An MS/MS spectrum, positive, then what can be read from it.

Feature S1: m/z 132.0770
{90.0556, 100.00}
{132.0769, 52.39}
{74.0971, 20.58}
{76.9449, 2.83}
Likely formula C4H9N3O2 ([M+H]+, ion C4H10N3O2+). Class: Carboxylic acids and derivatives. Estimated probability 0.98. RT 15 s.
Structure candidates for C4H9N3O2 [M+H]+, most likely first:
- 41% Creatine, CN(CC(=O)O)C(=N)N
- 6% 2-carbamimidamidopropanoic acid, CC(NC(=N)N)C(=O)O
- 53% not listed
Peak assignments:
- 90.0556 C3H8NO2+ (CH2N2 lost)
- 132.0769 precursor

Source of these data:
Organism or sample type: Homo sapiens
Instrument: Q Exactive
Study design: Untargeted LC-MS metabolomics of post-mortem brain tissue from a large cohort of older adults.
Material: brain tissue
Project: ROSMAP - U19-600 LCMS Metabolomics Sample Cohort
Keywords: brain
